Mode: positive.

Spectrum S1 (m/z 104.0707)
# dominant (> 50 %)
58.065 [C3H8N+ (CH2O2 lost)]
# major (15–50 %)
91.057 104.070 [C4H10NO2+ precursor]
# minor (4–15 %)
71.952 72.937 73.047 86.059 [C4H8NO+ (H2O lost)] 86.953 87.045 [C4H7O2+ (NH3 lost)]
Which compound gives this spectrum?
Ion C4H10NO2+, likely [M+H]+ of C4H9NO2; structure open. (p = 0.99). Observed at 7.7 min.
Possible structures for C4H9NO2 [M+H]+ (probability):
  2-aminobutyric acid, CCC(N)C(=O)O (22%)
  Dimethylglycine, CN(C)CC(=O)O (6%)
  2-hydroxy-N,N-dimethylacetamide, CN(C)C(=O)CO (4%)
  not listed (68%)

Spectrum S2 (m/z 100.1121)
# dominant (> 50 %)
83.085 [C6H11+ (NH3 lost)]
# major (15–50 %)
55.054 [C4H7+ (C2H7N lost)] 100.112 [C6H14N+ precursor]
# minor (4–15 %)
55.060 56.050 [C3H6N+ (C3H8 lost)] 59.049 72.044 72.081 [C4H10N+ (C2H4 lost)] 82.029 83.013
What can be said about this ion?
The ion is C6H14N+. (p = 1.00). Observed at 7.8 min.

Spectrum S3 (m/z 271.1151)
# dominant (> 50 %)
197.078 [C8H14NaO4+ (C3H6O2 lost)] 271.115 [C11H20NaO6+ precursor]
# minor (4–15 %)
84.960 123.041 [C5H8NaO2+] 125.021 [C4H6NaO3+] 137.058 [C6H10NaO2+] 200.917 256.907 257.070 257.905
Annotation?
The ion is C11H20NaO6+. This ion alone may not settle the call. (p = 0.97). Observed at 7.7 min.

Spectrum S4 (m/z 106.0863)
# dominant (> 50 %)
70.065 [C4H8N+ (2 H2O lost)] 88.075 [C4H10NO+ (H2O lost)] 106.086 [C4H12NO2+ precursor]
# minor (4–15 %)
56.965 60.044 [C2H6NO+ (C2H6O lost)] 79.053
# trace (≤ 4 %)
70.981 88.039
Best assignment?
Best structure, with high confidence: Diethanolamine, OCCNCCO (C4H11NO2, [M+H]+). (p = 0.91). Observed at 7.6 min.
Possible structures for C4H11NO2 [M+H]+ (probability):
  Diethanolamine, OCCNCCO (91%)
  not listed (9%)

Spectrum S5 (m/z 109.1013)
# dominant (> 50 %)
67.054 [C5H7+ (C3H6 lost)] 109.101 [C8H13+ precursor]
# major (15–50 %)
81.070 [C6H9+ (C2H4 lost)]
# minor (4–15 %)
107.085
# trace (≤ 4 %)
55.054 68.058 79.054 81.034
Identity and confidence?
The ion is C8H13+. (p = 1.00). Observed at 7.6 min.

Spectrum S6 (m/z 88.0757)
# dominant (> 50 %)
88.076 [C4H10NO+ precursor]
# major (15–50 %)
70.065 [C4H8N+ (H2O lost)]
# minor (4–15 %)
57.034 [C3H5O+ (CH5N lost)] 60.081 [C3H10N+ (CO lost)] 71.013 72.044 [C3H6NO+ (CH4 lost)] 72.998
# trace (≤ 4 %)
56.965 58.065 [C3H8N+ (CH2O lost)] 70.073
What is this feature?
Ion C4H10NO+, likely [M+H]+ of C4H9NO; structure open. (p = 0.98). Observed at 7.6 min.
Possible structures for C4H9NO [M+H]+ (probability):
  Dimethylacetamide, CC(=O)N(C)C (31%)
  Isobutyramide, CC(C)C(N)=O (6%)
  not listed (63%)

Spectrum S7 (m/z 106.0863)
# dominant (> 50 %)
70.065 [C4H8N+ (2 H2O lost)] 88.076 [C4H10NO+ (H2O lost)] 106.086 [C4H12NO2+ precursor]
# minor (4–15 %)
56.965 60.044 [C2H6NO+ (C2H6O lost)] 79.054
# trace (≤ 4 %)
55.934 62.060 92.057
Annotation?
Best structure, with high confidence: Diethanolamine, OCCNCCO (C4H11NO2, [M+H]+). Likely class: Organonitrogen compounds. (p = 0.91). Observed at 7.5 min.
Possible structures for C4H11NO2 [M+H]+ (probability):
  Diethanolamine, OCCNCCO (91%)
  not listed (9%)

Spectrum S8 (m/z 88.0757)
# dominant (> 50 %)
88.076 [C4H10NO+ precursor]
# major (15–50 %)
70.065 [C4H8N+ (H2O lost)]
# minor (4–15 %)
57.034 [C3H5O+ (CH5N lost)] 58.065 [C3H8N+ (CH2O lost)] 60.081 [C3H10N+ (CO lost)] 71.013 72.044 [C3H6NO+ (CH4 lost)] 72.998
# trace (≤ 4 %)
56.050 [C3H6N+ (CH4O lost)] 56.965
Annotation?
Ion C4H10NO+, likely [M+H]+ of C4H9NO; structure open. (p = 0.99). Observed at 7.8 min.
Possible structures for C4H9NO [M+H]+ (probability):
  Dimethylacetamide, CC(=O)N(C)C (31%)
  Isobutyramide, CC(C)C(N)=O (6%)
  not listed (63%)

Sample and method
Organism: Mus musculus
Instrument: Q Exactive HF
This injection: material: pancreatic islets
Title: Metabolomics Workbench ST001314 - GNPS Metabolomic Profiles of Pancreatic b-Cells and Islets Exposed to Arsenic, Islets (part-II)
